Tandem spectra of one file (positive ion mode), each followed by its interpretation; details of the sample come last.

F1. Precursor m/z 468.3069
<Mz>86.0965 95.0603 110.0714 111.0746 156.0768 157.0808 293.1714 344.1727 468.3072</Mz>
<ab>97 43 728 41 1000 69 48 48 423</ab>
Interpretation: Ion C24H42N3O6+, likely [M+H]+ of C24H41N3O6; structure open. Estimated probability 0.94. tR 3.1 min.
Peak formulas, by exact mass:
  m/z 468.3072 C24H42N3O6+ (precursor)
  m/z 293.1714 C12H25N2O6+
  m/z 156.0768 C6H10N3O2+
  m/z 110.0714 C5H8N3+
  m/z 95.0603 C5H7N2+
  m/z 86.0965 C5H12N+

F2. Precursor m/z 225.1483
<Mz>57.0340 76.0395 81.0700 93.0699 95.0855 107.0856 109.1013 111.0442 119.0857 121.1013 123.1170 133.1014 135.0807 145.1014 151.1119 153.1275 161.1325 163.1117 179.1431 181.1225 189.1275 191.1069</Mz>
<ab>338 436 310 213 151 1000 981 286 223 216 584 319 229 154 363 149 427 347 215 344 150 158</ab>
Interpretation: The ion is C13H21O3+. Estimated probability 0.99. tR 3.0 min.
Peak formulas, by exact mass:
  m/z 191.1069 C12H15O2+ (loss of CH6O)
  m/z 189.1275 C13H17O+ (loss of 2 H2O)
  m/z 181.1225 C11H17O2+ (loss of C2H4O)
  m/z 179.1431 C12H19O+ (loss of CH2O2)
  m/z 163.1117 C11H15O+ (loss of C2H6O2)
  m/z 161.1325 C12H17+ (loss of CH2O2 + H2O)
  m/z 153.1275 C10H17O+ (loss of C3H4O2)
  m/z 151.1119 C10H15O+ (loss of C3H6O2)
  m/z 145.1014 C11H13+ (loss of C2H8O3)
  m/z 135.0807 C9H11O+ (loss of C4H10O2)
  m/z 133.1014 C10H13+ (loss of C3H8O3)
  m/z 123.1170 C9H15+
  m/z 119.0857 C9H11+
  m/z 111.0442 C6H7O2+
  m/z 109.1013 C8H13+
  m/z 107.0856 C8H11+
  m/z 95.0855 C7H11+
  m/z 93.0699 C7H9+
  m/z 81.0700 C6H9+
  m/z 57.0340 C3H5O+

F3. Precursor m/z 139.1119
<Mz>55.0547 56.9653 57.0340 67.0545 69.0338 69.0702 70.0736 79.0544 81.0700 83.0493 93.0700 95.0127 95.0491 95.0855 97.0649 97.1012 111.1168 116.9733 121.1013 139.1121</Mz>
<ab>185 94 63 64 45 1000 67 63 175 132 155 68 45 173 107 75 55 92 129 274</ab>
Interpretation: The ion is C9H15O+. Estimated probability 1.00. tR 3.2 min.
Peak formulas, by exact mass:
  m/z 139.1121 C9H15O+ (precursor)
  m/z 111.1168 C8H15+ (loss of CO)
  m/z 97.1012 C7H13+ (loss of C2H2O)
  m/z 97.0649 C6H9O+ (loss of C3H6)
  m/z 95.0855 C7H11+ (loss of C2H4O)
  m/z 95.0491 C6H7O+ (loss of C3H8)
  m/z 93.0700 C7H9+ (loss of C2H6O)
  m/z 83.0493 C5H7O+ (loss of C4H8)
  m/z 81.0700 C6H9+ (loss of C3H6O)
  m/z 79.0544 C6H7+ (loss of C3H8O)
  m/z 69.0702 C5H9+ (loss of C4H6O)
  m/z 69.0338 C4H5O+ (loss of C5H10)
  m/z 67.0545 C5H7+ (loss of C4H8O)
  m/z 57.0340 C3H5O+ (loss of C6H10)
  m/z 55.0547 C4H7+ (loss of C5H8O)

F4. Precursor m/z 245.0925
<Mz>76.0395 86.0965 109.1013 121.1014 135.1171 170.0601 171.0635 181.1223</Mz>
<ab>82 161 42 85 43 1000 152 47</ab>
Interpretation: Ion C13H13N2O3+, likely [M+H]+ of C13H12N2O3; structure open. Estimated probability 0.90. tR 3.1 min.
Peak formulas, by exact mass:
  m/z 170.0601 C11H8NO+ (loss of C2H5NO2)
  m/z 76.0395 C2H6NO2+
Possible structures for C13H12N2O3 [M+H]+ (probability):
  2-[3-(1H-indol-2-yl)prop-2-enoylamino]acetic acid, O=C(O)CNC(=O)C=Cc1cc2ccccc2[nH]1 (0.14)
  Indolyl-3-acryloylglycine, O=C(O)CNC(=O)C=Cc1c[nH]c2ccccc12 (0.11)
  other (0.75)

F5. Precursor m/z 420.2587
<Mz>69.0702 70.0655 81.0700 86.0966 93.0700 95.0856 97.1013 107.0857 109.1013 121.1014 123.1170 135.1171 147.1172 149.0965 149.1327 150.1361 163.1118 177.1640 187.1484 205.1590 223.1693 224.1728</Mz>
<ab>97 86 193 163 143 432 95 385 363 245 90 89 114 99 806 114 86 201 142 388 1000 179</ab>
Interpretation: Ion C20H38NO8+, likely [M+NH4]+ of C20H34O8; structure open. Estimated probability 0.91. tR 3.3 min.
Peak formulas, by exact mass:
  m/z 223.1693 C14H23O2+
  m/z 205.1590 C14H21O+
  m/z 187.1484 C14H19+
  m/z 177.1640 C13H21+
  m/z 163.1118 C11H15O+
  m/z 149.1327 C11H17+
  m/z 149.0965 C10H13O+
  m/z 147.1172 C11H15+
  m/z 135.1171 C10H15+
  m/z 123.1170 C9H15+
  m/z 109.1013 C8H13+
  m/z 107.0857 C8H11+
  m/z 97.1013 C7H13+
  m/z 95.0856 C7H11+
  m/z 93.0700 C7H9+
  m/z 81.0700 C6H9+
  m/z 69.0702 C5H9+

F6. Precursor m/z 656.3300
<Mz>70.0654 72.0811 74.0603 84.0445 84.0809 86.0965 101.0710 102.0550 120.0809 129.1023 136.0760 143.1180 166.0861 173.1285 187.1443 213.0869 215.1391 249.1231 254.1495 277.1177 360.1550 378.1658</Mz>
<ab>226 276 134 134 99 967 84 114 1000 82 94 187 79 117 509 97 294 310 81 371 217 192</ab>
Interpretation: Ion C33H46N5O9+, likely [M+H]+ of C33H45N5O9; structure open. Likely class: Carboxylic acids and derivatives. Estimated probability 0.98. tR 3.1 min.
Peak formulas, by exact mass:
  m/z 378.1658 C18H24N3O6+
  m/z 360.1550 C18H22N3O5+
  m/z 277.1177 C14H17N2O4+
  m/z 254.1495 C12H20N3O3+
  m/z 249.1231 C13H17N2O3+
  m/z 215.1391 C10H19N2O3+
  m/z 213.0869 C9H13N2O4+
  m/z 187.1443 C9H19N2O2+
  m/z 173.1285 C8H17N2O2+
  m/z 166.0861 C9H12NO2+
  m/z 143.1180 C7H15N2O+
  m/z 136.0760 C8H10NO+
  m/z 129.1023 C6H13N2O+
  m/z 120.0809 C8H10N+
  m/z 102.0550 C4H8NO2+
  m/z 101.0710 C4H9N2O+
  m/z 86.0965 C5H12N+
  m/z 84.0809 C5H10N+
  m/z 84.0445 C4H6NO+
  m/z 74.0603 C3H8NO+
  m/z 72.0811 C4H10N+
  m/z 70.0654 C4H8N+
Possible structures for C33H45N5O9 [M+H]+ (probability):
  CCC(C)C(NC(=O)C(NC(=O)C(CCC(=O)O)NC(=O)C(N)Cc1ccccc1)C(C)O)C(=O)NC(Cc1ccccc1)C(=O)O (in silico) (0.07)
  CC(C)CC(NC(=O)C(NC(=O)C(CCC(=O)O)NC(=O)C(N)Cc1ccccc1)C(C)O)C(=O)NC(Cc1ccccc1)C(=O)O (in silico) (0.06)
  other (0.87)

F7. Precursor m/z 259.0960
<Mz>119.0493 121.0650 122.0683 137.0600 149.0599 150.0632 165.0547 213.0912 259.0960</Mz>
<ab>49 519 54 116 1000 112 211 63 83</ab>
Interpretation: The ion is C15H15O4+. Estimated probability 1.00. tR 3.2 min.
Peak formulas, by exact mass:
  m/z 259.0960 C15H15O4+ (precursor)
  m/z 213.0912 C14H13O2+ (loss of CH2O2)
  m/z 165.0547 C9H9O3+ (loss of C6H6O)
  m/z 149.0599 C9H9O2+
  m/z 137.0600 C8H9O2+
  m/z 121.0650 C8H9O+
  m/z 119.0493 C8H7O+

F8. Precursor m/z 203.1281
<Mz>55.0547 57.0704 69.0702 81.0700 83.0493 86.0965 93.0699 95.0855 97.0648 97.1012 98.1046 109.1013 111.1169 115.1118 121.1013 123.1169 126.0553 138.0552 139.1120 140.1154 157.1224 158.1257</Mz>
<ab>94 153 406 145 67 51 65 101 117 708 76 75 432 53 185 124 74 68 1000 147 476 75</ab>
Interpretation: The ion is C10H19O4+. Estimated probability 1.00. tR 3.1 min.
Peak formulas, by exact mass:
  m/z 157.1224 C9H17O2+ (loss of CH2O2)
  m/z 139.1120 C9H15O+ (loss of CH2O2 + H2O)
  m/z 123.1169 C9H15+ (loss of CH4O4)
  m/z 115.1118 C7H15O+ (loss of C3H4O3)
  m/z 111.1169 C8H15+ (loss of C2H4O4)
  m/z 109.1013 C8H13+ (loss of C2H6O4)
  m/z 97.1012 C7H13+
  m/z 97.0648 C6H9O+
  m/z 95.0855 C7H11+
  m/z 93.0699 C7H9+
  m/z 83.0493 C5H7O+
  m/z 81.0700 C6H9+
  m/z 69.0702 C5H9+
  m/z 57.0704 C4H9+
  m/z 55.0547 C4H7+

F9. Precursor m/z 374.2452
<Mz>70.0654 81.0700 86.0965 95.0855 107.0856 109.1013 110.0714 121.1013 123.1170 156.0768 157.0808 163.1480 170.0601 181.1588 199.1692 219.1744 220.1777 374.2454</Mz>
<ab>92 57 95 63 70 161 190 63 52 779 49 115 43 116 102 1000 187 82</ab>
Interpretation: Ion C21H32N3O3+, likely [M+H]+ of C21H31N3O3; structure open. Likely class: Carboxylic acids and derivatives. Estimated probability 0.93. tR 3.2 min.
Peak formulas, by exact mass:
  m/z 374.2454 C21H32N3O3+ (precursor)
  m/z 219.1744 C15H23O+
  m/z 199.1692 C12H23O2+
  m/z 181.1588 C12H21O+
  m/z 170.0601 C11H8NO+
  m/z 163.1480 C12H19+
  m/z 156.0768 C6H10N3O2+
  m/z 123.1170 C9H15+
  m/z 110.0714 C5H8N3+
  m/z 109.1013 C8H13+
  m/z 107.0856 C8H11+
  m/z 95.0855 C7H11+
  m/z 86.0965 C5H12N+
  m/z 81.0700 C6H9+
  m/z 70.0654 C4H8N+
Possible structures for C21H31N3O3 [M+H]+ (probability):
  CC(C)(C)c1cc(CNC(Cc2cnc[nH]2)C(=O)O)cc(C(C)(C)C)c1O (in silico) (0.20)
  other (0.80)

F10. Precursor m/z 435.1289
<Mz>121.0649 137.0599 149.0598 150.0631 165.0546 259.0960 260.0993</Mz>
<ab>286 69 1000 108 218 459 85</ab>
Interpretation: Ion C21H23O10+, likely [M+H]+ of C21H22O10; structure open. Estimated probability 0.96. tR 3.2 min.
Peak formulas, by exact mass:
  m/z 259.0960 C15H15O4+
  m/z 165.0546 C9H9O3+
  m/z 149.0598 C9H9O2+
  m/z 137.0599 C8H9O2+
  m/z 121.0649 C8H9O+
Possible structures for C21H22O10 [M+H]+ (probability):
  CC(C(=O)c1ccc(OC2OC(C(=O)O)C(O)C(O)C2O)cc1O)c1ccc(O)cc1 (0.23)
  other (0.77)

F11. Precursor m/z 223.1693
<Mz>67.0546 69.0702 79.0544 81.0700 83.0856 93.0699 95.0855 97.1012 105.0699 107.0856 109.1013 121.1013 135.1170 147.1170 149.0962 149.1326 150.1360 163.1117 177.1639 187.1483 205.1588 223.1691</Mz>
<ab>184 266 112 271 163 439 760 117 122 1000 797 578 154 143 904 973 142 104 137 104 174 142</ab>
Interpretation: The ion is C14H23O2+. Estimated probability 1.00. Possibly an in-source product of F5. tR 3.3 min.
Peak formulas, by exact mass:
  m/z 223.1691 C14H23O2+ (precursor)
  m/z 205.1588 C14H21O+ (loss of H2O)
  m/z 187.1483 C14H19+ (loss of 2 H2O)
  m/z 177.1639 C13H21+ (loss of CH2O2)
  m/z 163.1117 C11H15O+ (loss of C3H8O)
  m/z 149.1326 C11H17+ (loss of C3H6O2)
  m/z 149.0962 C10H13O+ (loss of C4H10O)
  m/z 147.1170 C11H15+ (loss of C3H8O2)
  m/z 135.1170 C10H15+ (loss of C4H8O2)
  m/z 109.1013 C8H13+
  m/z 107.0856 C8H11+
  m/z 105.0699 C8H9+
  m/z 97.1012 C7H13+
  m/z 95.0855 C7H11+
  m/z 93.0699 C7H9+
  m/z 83.0856 C6H11+
  m/z 81.0700 C6H9+
  m/z 79.0544 C6H7+
  m/z 69.0702 C5H9+
  m/z 67.0546 C5H7+

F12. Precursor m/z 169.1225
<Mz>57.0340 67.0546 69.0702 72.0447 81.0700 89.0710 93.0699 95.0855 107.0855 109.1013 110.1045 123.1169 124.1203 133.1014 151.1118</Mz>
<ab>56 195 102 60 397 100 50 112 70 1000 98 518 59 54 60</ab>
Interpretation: The ion is C10H17O2+. Estimated probability 1.00. tR 3.2 min.
Peak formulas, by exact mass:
  m/z 151.1118 C10H15O+ (loss of H2O)
  m/z 133.1014 C10H13+ (loss of 2 H2O)
  m/z 123.1169 C9H15+ (loss of CH2O2)
  m/z 109.1013 C8H13+ (loss of C2H4O2)
  m/z 107.0855 C8H11+ (loss of C2H6O2)
  m/z 95.0855 C7H11+ (loss of C3H6O2)
  m/z 93.0699 C7H9+ (loss of C3H8O2)
  m/z 81.0700 C6H9+ (loss of C4H8O2)
  m/z 69.0702 C5H9+
  m/z 67.0546 C5H7+
  m/z 57.0340 C3H5O+

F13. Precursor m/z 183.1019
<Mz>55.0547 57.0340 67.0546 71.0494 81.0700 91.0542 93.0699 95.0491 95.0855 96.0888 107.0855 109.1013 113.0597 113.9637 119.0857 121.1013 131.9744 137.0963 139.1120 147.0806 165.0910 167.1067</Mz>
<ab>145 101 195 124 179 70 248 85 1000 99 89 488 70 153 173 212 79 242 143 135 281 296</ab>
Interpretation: The ion is C10H15O3+. Estimated probability 1.00. tR 3.1 min.
Peak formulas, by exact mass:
  m/z 165.0910 C10H13O2+ (loss of H2O)
  m/z 147.0806 C10H11O+ (loss of 2 H2O)
  m/z 139.1120 C9H15O+ (loss of CO2)
  m/z 137.0963 C9H13O+ (loss of CH2O2)
  m/z 119.0857 C9H11+ (loss of CH2O2 + H2O)
  m/z 113.0597 C6H9O2+ (loss of C4H6O)
  m/z 109.1013 C8H13+ (loss of C2H2O3)
  m/z 107.0855 C8H11+ (loss of C2H4O3)
  m/z 95.0855 C7H11+ (loss of C3H4O3)
  m/z 95.0491 C6H7O+ (loss of C4H8O2)
  m/z 93.0699 C7H9+ (loss of C3H6O3)
  m/z 91.0542 C7H7+ (loss of C3H8O3)
  m/z 81.0700 C6H9+
  m/z 71.0494 C4H7O+
  m/z 67.0546 C5H7+
  m/z 57.0340 C3H5O+
  m/z 55.0547 C4H7+

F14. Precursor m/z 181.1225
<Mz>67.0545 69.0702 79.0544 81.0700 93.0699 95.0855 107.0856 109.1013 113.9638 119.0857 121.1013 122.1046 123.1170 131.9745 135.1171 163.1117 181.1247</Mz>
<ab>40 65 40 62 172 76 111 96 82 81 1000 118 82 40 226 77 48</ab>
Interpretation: The ion is C11H17O2+. May be an in-source fragment. Estimated probability 1.00. tR 3.1 min.
Peak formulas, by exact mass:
  m/z 163.1117 C11H15O+ (loss of H2O)
  m/z 135.1171 C10H15+ (loss of CH2O2)
  m/z 123.1170 C9H15+ (loss of C2H2O2)
  m/z 119.0857 C9H11+ (loss of C2H6O2)
  m/z 109.1013 C8H13+ (loss of C3H4O2)
  m/z 107.0856 C8H11+ (loss of C3H6O2)
  m/z 95.0855 C7H11+ (loss of C4H6O2)
  m/z 93.0699 C7H9+ (loss of C4H8O2)
  m/z 81.0700 C6H9+
  m/z 79.0544 C6H7+
  m/z 69.0702 C5H9+
  m/z 67.0545 C5H7+

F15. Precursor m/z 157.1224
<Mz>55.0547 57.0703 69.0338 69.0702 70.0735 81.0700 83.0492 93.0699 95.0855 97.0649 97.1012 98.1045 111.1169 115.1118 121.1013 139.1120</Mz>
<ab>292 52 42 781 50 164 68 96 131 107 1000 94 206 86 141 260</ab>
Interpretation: The ion is C9H17O2+. Estimated probability 0.92. tR 3.1 min.
Peak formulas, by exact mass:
  m/z 139.1120 C9H15O+ (loss of H2O)
  m/z 115.1118 C7H15O+ (loss of C2H2O)
  m/z 111.1169 C8H15+ (loss of CH2O2)
  m/z 97.1012 C7H13+ (loss of C2H4O2)
  m/z 97.0649 C6H9O+ (loss of C3H8O)
  m/z 95.0855 C7H11+ (loss of C2H6O2)
  m/z 93.0699 C7H9+ (loss of C2H8O2)
  m/z 83.0492 C5H7O+ (loss of C4H10O)
  m/z 81.0700 C6H9+ (loss of C3H8O2)
  m/z 69.0702 C5H9+ (loss of C4H8O2)
  m/z 69.0338 C4H5O+ (loss of C5H12O)
  m/z 57.0703 C4H9+
  m/z 55.0547 C4H7+

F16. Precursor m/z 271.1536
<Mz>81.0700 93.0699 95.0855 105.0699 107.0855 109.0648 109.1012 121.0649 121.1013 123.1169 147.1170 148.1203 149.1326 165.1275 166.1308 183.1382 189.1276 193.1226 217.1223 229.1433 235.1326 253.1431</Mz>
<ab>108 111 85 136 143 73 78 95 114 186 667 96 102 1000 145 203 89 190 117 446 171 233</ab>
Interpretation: Ion C14H23O5+, likely [M+H]+ of C14H22O5; structure open. Estimated probability 0.92. tR 3.2 min.
Peak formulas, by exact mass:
  m/z 253.1431 C14H21O4+ (loss of H2O)
  m/z 235.1326 C14H19O3+ (loss of 2 H2O)
  m/z 229.1433 C12H21O4+ (loss of C2H2O)
  m/z 217.1223 C14H17O2+ (loss of 3 H2O)
  m/z 193.1226 C12H17O2+ (loss of C2H6O3)
  m/z 189.1276 C13H17O+ (loss of CH6O4)
  m/z 183.1382 C11H19O2+ (loss of C3H4O3)
  m/z 165.1275 C11H17O+
  m/z 149.1326 C11H17+
  m/z 147.1170 C11H15+
  m/z 123.1169 C9H15+
  m/z 121.0649 C8H9O+
  m/z 109.1012 C8H13+
  m/z 109.0648 C7H9O+
  m/z 107.0855 C8H11+
  m/z 105.0699 C8H9+
  m/z 95.0855 C7H11+
  m/z 93.0699 C7H9+
  m/z 81.0700 C6H9+

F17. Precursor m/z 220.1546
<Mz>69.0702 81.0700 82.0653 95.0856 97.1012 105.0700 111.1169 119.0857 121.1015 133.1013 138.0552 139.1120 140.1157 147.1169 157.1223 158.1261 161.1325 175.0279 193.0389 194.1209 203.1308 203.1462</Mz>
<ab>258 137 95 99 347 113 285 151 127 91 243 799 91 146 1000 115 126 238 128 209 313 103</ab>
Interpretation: Ion C10H22NO4+, likely [M+NH4]+ of C10H18O4; structure open. Estimated probability 0.94. tR 3.1 min.
Peak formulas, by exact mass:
  m/z 157.1223 C9H17O2+ (loss of CH5NO2)
  m/z 139.1120 C9H15O+ (loss of CH7NO3)
  m/z 119.0857 C9H11+
  m/z 111.1169 C8H15+
  m/z 105.0700 C8H9+
  m/z 97.1012 C7H13+
  m/z 95.0856 C7H11+
  m/z 81.0700 C6H9+
  m/z 69.0702 C5H9+

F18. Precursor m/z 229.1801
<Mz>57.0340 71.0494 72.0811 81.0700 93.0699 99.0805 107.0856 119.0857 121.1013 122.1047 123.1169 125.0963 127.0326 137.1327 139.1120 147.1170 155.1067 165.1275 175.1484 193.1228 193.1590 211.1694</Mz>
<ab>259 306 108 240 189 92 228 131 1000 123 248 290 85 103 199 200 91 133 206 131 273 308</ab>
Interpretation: The ion is C13H25O3+. Estimated probability 1.00. tR 3.1 min.
Peak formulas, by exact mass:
  m/z 211.1694 C13H23O2+ (loss of H2O)
  m/z 193.1590 C13H21O+ (loss of 2 H2O)
  m/z 175.1484 C13H19+ (loss of 3 H2O)
  m/z 165.1275 C11H17O+ (loss of C2H8O2)
  m/z 155.1067 C9H15O2+ (loss of C4H10O)
  m/z 147.1170 C11H15+ (loss of C2H10O3)
  m/z 139.1120 C9H15O+ (loss of C4H10O2)
  m/z 137.1327 C10H17+ (loss of C3H8O3)
  m/z 125.0963 C8H13O+
  m/z 123.1169 C9H15+
  m/z 119.0857 C9H11+
  m/z 107.0856 C8H11+
  m/z 99.0805 C6H11O+
  m/z 93.0699 C7H9+
  m/z 81.0700 C6H9+
  m/z 71.0494 C4H7O+
  m/z 57.0340 C3H5O+

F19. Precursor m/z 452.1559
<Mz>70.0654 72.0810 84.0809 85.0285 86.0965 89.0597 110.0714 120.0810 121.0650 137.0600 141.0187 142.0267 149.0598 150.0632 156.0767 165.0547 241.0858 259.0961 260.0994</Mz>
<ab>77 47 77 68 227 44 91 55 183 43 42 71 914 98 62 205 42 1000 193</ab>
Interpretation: The ion is C21H26NO10+. Estimated probability 0.97. tR 3.2 min.
Peak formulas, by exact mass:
  m/z 259.0961 C15H15O4+
  m/z 241.0858 C15H13O3+
  m/z 165.0547 C9H9O3+
  m/z 149.0598 C9H9O2+
  m/z 141.0187 C6H5O4+
  m/z 137.0600 C8H9O2+
  m/z 121.0650 C8H9O+
  m/z 89.0597 C4H9O2+
  m/z 85.0285 C4H5O2+

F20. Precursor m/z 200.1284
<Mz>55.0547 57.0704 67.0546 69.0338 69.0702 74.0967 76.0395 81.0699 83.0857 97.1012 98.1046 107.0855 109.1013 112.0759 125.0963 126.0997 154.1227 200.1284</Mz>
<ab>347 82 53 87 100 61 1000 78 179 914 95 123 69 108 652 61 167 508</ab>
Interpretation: Level 3: related to the [M+H-H2O]+ ion of 3-hydroxylauroyl glycine, CCCCCCCCCC(O)CC(=O)NCC(=O)O, with -C4H8 (-56.0626 Da). That gives C10H18NO3+. The formula is firmer than the structure. tR 3.2 min.
Peak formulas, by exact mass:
  m/z 200.1284 C10H18NO3+ (precursor)
  m/z 154.1227 C9H16NO+ (loss of CH2O2)
  m/z 125.0963 C8H13O+ (loss of C2H5NO2)
  m/z 112.0759 C6H10NO+ (loss of C4H8O2)
  m/z 109.1013 C8H13+ (loss of C2H5NO3)
  m/z 107.0855 C8H11+ (loss of C2H7NO3)
  m/z 97.1012 C7H13+
  m/z 83.0857 C6H11+
  m/z 81.0699 C6H9+
  m/z 76.0395 C2H6NO2+
  m/z 69.0702 C5H9+
  m/z 69.0338 C4H5O+
  m/z 67.0546 C5H7+
  m/z 57.0704 C4H9+
  m/z 55.0547 C4H7+

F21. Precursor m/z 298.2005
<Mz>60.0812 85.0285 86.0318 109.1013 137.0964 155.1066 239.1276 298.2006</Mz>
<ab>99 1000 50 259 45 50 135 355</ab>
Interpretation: acylcarnitine; CAR 9:2; C16H27NO4; [M+H]+. tR 3.1 min.
Peak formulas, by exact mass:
  m/z 298.2006 C16H28NO4+ (precursor)
  m/z 239.1276 C13H19O4+ (loss of C3H9N)
  m/z 155.1066 C9H15O2+
  m/z 137.0964 C9H13O+
  m/z 109.1013 C8H13+
  m/z 85.0285 C4H5O2+
  m/z 60.0812 C3H10N+

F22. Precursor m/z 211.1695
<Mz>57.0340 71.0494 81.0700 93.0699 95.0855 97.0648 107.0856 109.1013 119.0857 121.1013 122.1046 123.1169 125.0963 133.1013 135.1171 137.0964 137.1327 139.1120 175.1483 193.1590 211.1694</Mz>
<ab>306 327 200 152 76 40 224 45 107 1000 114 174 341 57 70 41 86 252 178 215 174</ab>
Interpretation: The ion is C13H23O2+. Estimated probability 1.00. Co-elutes with F18, which gives this ion as a fragment: possibly formed in the source. tR 3.1 min.
Peak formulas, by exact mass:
  m/z 211.1694 C13H23O2+ (precursor)
  m/z 193.1590 C13H21O+ (loss of H2O)
  m/z 175.1483 C13H19+ (loss of 2 H2O)
  m/z 139.1120 C9H15O+ (loss of C4H8O)
  m/z 137.1327 C10H17+ (loss of C3H6O2)
  m/z 137.0964 C9H13O+ (loss of C4H10O)
  m/z 135.1171 C10H15+ (loss of C3H8O2)
  m/z 133.1013 C10H13+ (loss of C3H10O2)
  m/z 125.0963 C8H13O+ (loss of C5H10O)
  m/z 123.1169 C9H15+ (loss of C4H8O2)
  m/z 109.1013 C8H13+
  m/z 107.0856 C8H11+
  m/z 97.0648 C6H9O+
  m/z 95.0855 C7H11+
  m/z 93.0699 C7H9+
  m/z 81.0700 C6H9+
  m/z 71.0494 C4H7O+
  m/z 57.0340 C3H5O+

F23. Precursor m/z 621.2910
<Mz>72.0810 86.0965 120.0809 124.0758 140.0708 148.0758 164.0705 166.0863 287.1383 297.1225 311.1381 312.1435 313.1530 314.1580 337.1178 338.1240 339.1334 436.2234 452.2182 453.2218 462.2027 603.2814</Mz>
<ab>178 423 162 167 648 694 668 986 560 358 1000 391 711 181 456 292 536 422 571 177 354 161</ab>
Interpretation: Ion C33H41N4O8+, likely [M+H]+ of C33H40N4O8; structure open. Likely class: Tetrapyrroles and derivatives. Estimated probability 0.98. tR 3.2 min.
Peak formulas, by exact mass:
  m/z 603.2814 C33H39N4O7+ (loss of H2O)
  m/z 462.2027 C26H28N3O5+
  m/z 452.2182 C25H30N3O5+
  m/z 436.2234 C25H30N3O4+
  m/z 339.1334 C19H19N2O4+
  m/z 338.1240 C16H20NO7+
  m/z 337.1178 C19H17N2O4+
  m/z 311.1381 C18H19N2O3+
  m/z 297.1225 C17H17N2O3+
  m/z 287.1383 C16H19N2O3+
  m/z 166.0863 C9H12NO2+
  m/z 164.0705 C9H10NO2+
  m/z 148.0758 C9H10NO+
  m/z 140.0708 C7H10NO2+
  m/z 124.0758 C7H10NO+
  m/z 120.0809 C8H10N+
  m/z 86.0965 C5H12N+
  m/z 72.0810 C4H10N+

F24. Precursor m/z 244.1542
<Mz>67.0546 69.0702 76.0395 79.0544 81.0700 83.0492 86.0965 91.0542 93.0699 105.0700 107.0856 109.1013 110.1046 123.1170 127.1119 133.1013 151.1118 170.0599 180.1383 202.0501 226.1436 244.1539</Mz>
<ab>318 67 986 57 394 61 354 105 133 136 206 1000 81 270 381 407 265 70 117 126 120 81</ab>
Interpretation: The ion is C12H22NO4+. Likely class: Carboxylic acids and derivatives. Estimated probability 1.00. tR 3.2 min.
Peak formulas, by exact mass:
  m/z 244.1539 C12H22NO4+ (precursor)
  m/z 226.1436 C12H20NO3+ (loss of H2O)
  m/z 180.1383 C11H18NO+ (loss of CH2O2 + H2O)
  m/z 151.1118 C10H15O+ (loss of C2H7NO3)
  m/z 133.1013 C10H13+
  m/z 127.1119 C8H15O+
  m/z 123.1170 C9H15+
  m/z 109.1013 C8H13+
  m/z 107.0856 C8H11+
  m/z 105.0700 C8H9+
  m/z 93.0699 C7H9+
  m/z 91.0542 C7H7+
  m/z 86.0965 C5H12N+
  m/z 83.0492 C5H7O+
  m/z 81.0700 C6H9+
  m/z 79.0544 C6H7+
  m/z 76.0395 C2H6NO2+
  m/z 69.0702 C5H9+
  m/z 67.0546 C5H7+

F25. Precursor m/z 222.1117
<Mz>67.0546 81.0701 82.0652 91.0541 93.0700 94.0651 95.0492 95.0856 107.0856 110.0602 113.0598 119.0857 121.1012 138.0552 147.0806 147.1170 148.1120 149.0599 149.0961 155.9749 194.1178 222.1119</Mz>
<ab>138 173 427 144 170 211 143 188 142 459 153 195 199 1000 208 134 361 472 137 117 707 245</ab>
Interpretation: The ion is C12H16NO3+. Estimated probability 0.99. tR 3.1 min.
Peak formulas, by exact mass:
  m/z 222.1119 C12H16NO3+ (precursor)
  m/z 194.1178 C11H16NO2+ (loss of CO)
  m/z 149.0961 C10H13O+ (loss of C2H3NO2)
  m/z 149.0599 C9H9O2+ (loss of C3H7NO)
  m/z 148.1120 C10H14N+ (loss of C2H2O3)
  m/z 147.1170 C11H15+ (loss of CHNO3)
  m/z 147.0806 C10H11O+ (loss of C2H5NO2)
  m/z 138.0552 C7H8NO2+ (loss of C5H8O)
  m/z 119.0857 C9H11+
  m/z 113.0598 C6H9O2+
  m/z 110.0602 C6H8NO+
  m/z 107.0856 C8H11+
  m/z 95.0856 C7H11+
  m/z 95.0492 C6H7O+
  m/z 94.0651 C6H8N+
  m/z 93.0700 C7H9+
  m/z 91.0541 C7H7+
  m/z 82.0652 C5H8N+
  m/z 81.0701 C6H9+
  m/z 67.0546 C5H7+

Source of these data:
Source: Mus musculus
Instrument: Q Exactive
Material: feces
Genotype: Ldlr knockout
Time: age 10 weeks
Treatment: intermittent hypoxia and hypercapnia
Health: obstructive sleep apnea model
Medium: high-fat diet
Method: RPLC positive mode Q Exactive
Project: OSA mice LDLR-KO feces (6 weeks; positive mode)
